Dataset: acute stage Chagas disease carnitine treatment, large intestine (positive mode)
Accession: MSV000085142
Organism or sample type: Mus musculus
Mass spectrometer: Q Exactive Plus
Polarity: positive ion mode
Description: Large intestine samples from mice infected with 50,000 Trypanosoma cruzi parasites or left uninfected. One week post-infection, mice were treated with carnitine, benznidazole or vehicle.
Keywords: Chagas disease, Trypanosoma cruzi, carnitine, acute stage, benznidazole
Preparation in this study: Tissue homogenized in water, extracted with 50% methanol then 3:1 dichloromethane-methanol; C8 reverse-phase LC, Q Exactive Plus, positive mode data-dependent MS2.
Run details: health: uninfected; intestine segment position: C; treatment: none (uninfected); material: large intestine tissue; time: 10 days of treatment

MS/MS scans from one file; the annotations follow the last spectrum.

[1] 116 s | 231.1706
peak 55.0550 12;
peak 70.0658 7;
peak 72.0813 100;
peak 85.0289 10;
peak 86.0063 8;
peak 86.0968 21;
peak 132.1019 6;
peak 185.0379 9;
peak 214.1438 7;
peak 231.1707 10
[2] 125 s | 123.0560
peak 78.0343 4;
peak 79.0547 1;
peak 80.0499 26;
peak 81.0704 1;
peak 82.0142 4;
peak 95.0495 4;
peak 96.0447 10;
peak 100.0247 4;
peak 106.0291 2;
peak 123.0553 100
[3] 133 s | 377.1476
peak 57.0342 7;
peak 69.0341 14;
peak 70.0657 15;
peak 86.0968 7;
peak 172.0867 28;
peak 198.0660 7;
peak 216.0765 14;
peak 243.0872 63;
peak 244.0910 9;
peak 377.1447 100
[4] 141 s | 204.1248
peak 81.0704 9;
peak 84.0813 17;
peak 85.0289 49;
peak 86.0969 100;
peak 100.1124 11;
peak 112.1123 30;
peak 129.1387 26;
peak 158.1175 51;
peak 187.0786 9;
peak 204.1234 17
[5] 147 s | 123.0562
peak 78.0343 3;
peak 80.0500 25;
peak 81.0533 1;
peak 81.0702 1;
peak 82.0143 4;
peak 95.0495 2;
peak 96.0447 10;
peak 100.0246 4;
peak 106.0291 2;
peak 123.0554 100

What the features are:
1 (231.1706): Likely formula C11H22N2O3 ([M+H]+, ion C11H23N2O3+). Likely class: Carboxylic acids and derivatives.
Annotated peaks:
- 55.0550: C4H7+
- 70.0658: C4H8N+
- 72.0813: C4H10N+
- 85.0289: C4H5O2+
- 86.0968: C5H12N+
- 132.1019: C6H14NO2+ loss of C5H9NO
- 214.1438: C11H20NO3+ loss of NH3
- 231.1707: C11H23N2O3+ precursor
2 (123.0560): [M+H]+ of C6H6N2O. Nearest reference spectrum Nicotinamide, NC(=O)c1cccnc1; the fit is partial, so an isomer is as likely. Ambiguous: Isonicotinamide (NC(=O)c1ccncc1) fits too. (Pyridines and derivatives).
Annotated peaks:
- 78.0343: C5H4N+ loss of CH3NO
- 80.0499: C5H6N+ loss of HNCO
- 96.0447: C5H6NO+ loss of HCN
- 106.0291: C6H4NO+ loss of NH3
- 123.0553: C6H7N2O+ precursor
3 (377.1476): Level 3: C17H20N4O6 | [M+H]+ | Riboflavin or isomer | Cc1cc2nc3c(=O)[nH]c(=O)nc-3n(CC(O)C(O)C(O)CO)c2cc1C. Compound class: Pteridines and derivatives.
Annotated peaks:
- 57.0342: C3H5O+
- 69.0341: C4H5O+
- 172.0867: C10H10N3+
- 198.0660: C11H8N3O+
- 216.0765: C11H10N3O2+
- 377.1447: C17H21N4O6+ precursor
4 (204.1248): Composition C9H18NO4+; not identified further. Likely class: Carboxylic acids and derivatives.
Annotated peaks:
- 81.0704: C6H9+
- 84.0813: C5H10N+
- 85.0289: C4H5O2+
- 86.0969: C5H12N+
- 100.1124: C6H14N+
- 112.1123: C7H14N+ loss of C2H4O4
- 158.1175: C8H16NO2+ loss of CH2O2
- 204.1234: C9H18NO4+ precursor
5 (123.0562): Nicotinamide, NC(=O)c1cccnc1; C6H6N2O, [M+H]+. No standard was run. Likely class: Pyridines and derivatives.
Candidates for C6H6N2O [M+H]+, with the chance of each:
- Nicotinamide, NC(=O)c1cccnc1 0.91
- something else 0.09
Annotated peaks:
- 78.0343: C5H4N+ loss of CH3NO
- 80.0500: C5H6N+ loss of HNCO
- 96.0447: C5H6NO+ loss of HCN
- 106.0291: C6H4NO+ loss of NH3
- 123.0554: C6H7N2O+ precursor
